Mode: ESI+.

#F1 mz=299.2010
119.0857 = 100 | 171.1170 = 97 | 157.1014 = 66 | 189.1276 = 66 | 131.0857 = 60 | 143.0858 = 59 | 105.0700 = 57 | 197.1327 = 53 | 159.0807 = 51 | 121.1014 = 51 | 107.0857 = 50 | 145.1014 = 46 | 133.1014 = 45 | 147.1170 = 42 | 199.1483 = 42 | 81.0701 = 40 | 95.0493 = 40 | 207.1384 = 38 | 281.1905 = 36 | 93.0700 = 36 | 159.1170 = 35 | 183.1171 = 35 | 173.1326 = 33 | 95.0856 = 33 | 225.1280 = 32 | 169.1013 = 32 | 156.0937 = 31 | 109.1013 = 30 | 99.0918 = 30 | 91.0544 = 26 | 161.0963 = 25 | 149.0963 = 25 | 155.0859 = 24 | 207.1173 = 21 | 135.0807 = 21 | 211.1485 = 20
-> Composition C20H27O2+; not identified further. Estimated probability 1.00. tR 10.0 min.
Peaks: 81.0701 C6H9+; 91.0544 C7H7+; 93.0700 C7H9+; 95.0493 C6H7O+; 95.0856 C7H11+; 105.0700 C8H9+; 107.0857 C8H11+; 109.1013 C8H13+; 119.0857 C9H11+; 121.1014 C9H13+; 131.0857 C10H11+; 133.1014 C10H13+; 135.0807 C9H11O+; 143.0858 C11H11+; 145.1014 C11H13+; 147.1170 C11H15+; 149.0963 C10H13O+; 155.0859 C12H11+; 156.0937 C12H12+•; 157.1014 C12H13+; 159.0807 C11H11O+; 159.1170 C12H15+; 161.0963 C11H13O+; 169.1013 C13H13+; 171.1170 C13H15+; 173.1326 C13H17+; 183.1171 C14H15+; 189.1276 C13H17O+; 197.1327 C15H17+; 199.1483 C15H19+; 207.1384 C13H19O2+; 211.1485 C16H19+; 225.1280 C16H17O+; 281.1905 C20H25O+

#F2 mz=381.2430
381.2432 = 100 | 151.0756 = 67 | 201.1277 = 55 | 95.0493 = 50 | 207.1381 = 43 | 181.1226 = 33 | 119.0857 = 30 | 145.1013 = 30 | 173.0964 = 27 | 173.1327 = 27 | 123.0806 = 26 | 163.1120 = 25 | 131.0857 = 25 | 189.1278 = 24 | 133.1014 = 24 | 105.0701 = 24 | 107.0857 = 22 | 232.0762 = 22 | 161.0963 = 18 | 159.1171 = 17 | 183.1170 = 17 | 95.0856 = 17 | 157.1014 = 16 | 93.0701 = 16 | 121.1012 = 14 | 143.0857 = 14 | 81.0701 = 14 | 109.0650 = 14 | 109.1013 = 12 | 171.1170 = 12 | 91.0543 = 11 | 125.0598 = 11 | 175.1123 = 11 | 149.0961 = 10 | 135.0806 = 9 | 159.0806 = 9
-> Composition C25H33O3+; not identified further. Estimated probability 1.00. tR 9.8 min.
Peaks: 81.0701 C6H9+; 91.0543 C7H7+; 93.0701 C7H9+; 95.0493 C6H7O+; 95.0856 C7H11+; 105.0701 C8H9+; 107.0857 C8H11+; 109.0650 C7H9O+; 109.1013 C8H13+; 119.0857 C9H11+; 121.1012 C9H13+; 123.0806 C8H11O+; 125.0598 C7H9O2+; 131.0857 C10H11+; 133.1014 C10H13+; 135.0806 C9H11O+; 143.0857 C11H11+; 145.1013 C11H13+; 149.0961 C10H13O+; 151.0756 C9H11O2+; 157.1014 C12H13+; 159.0806 C11H11O+; 159.1171 C12H15+; 161.0963 C11H13O+; 163.1120 C11H15O+; 171.1170 C13H15+; 173.0964 C12H13O+; 173.1327 C13H17+; 175.1123 C12H15O+; 181.1226 C11H17O2+; 183.1170 C14H15+; 189.1278 C13H17O+; 201.1277 C14H17O+; 207.1381 C13H19O2+; 381.2432 C25H33O3+ (precursor)

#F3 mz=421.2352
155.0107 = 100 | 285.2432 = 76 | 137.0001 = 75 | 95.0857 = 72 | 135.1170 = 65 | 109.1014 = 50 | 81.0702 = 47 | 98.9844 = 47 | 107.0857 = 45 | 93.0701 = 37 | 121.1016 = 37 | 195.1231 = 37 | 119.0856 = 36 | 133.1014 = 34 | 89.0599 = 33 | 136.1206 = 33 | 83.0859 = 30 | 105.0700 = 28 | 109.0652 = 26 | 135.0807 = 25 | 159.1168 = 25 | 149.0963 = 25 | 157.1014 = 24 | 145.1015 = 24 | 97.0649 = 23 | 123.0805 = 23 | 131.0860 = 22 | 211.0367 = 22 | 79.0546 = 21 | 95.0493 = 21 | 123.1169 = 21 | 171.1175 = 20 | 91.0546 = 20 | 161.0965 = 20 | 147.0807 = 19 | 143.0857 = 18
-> Composition C25H34NaO4+; not identified further. Another ion of the same compound would help confirm this. Estimated probability 0.92. tR 9.7 min.
Peaks: 79.0546 C6H7+; 81.0702 C6H9+; 83.0859 C6H11+; 91.0546 C7H7+; 93.0701 C7H9+; 95.0493 C6H7O+; 95.0857 C7H11+; 97.0649 C6H9O+; 105.0700 C8H9+; 107.0857 C8H11+; 109.0652 C7H9O+; 109.1014 C8H13+; 119.0856 C9H11+; 121.1016 C9H13+; 123.0805 C8H11O+; 123.1169 C9H15+; 131.0860 C10H11+; 133.1014 C10H13+; 135.0807 C9H11O+; 135.1170 C10H15+; 143.0857 C11H11+; 145.1015 C11H13+; 147.0807 C10H11O+; 149.0963 C10H13O+; 157.1014 C12H13+; 159.1168 C12H15+; 161.0965 C11H13O+; 171.1175 C13H15+; 211.0367 C11H8NaO3+

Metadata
Source given for the study: environmental samples
Mass spectrometer: Q Exactive
Sample: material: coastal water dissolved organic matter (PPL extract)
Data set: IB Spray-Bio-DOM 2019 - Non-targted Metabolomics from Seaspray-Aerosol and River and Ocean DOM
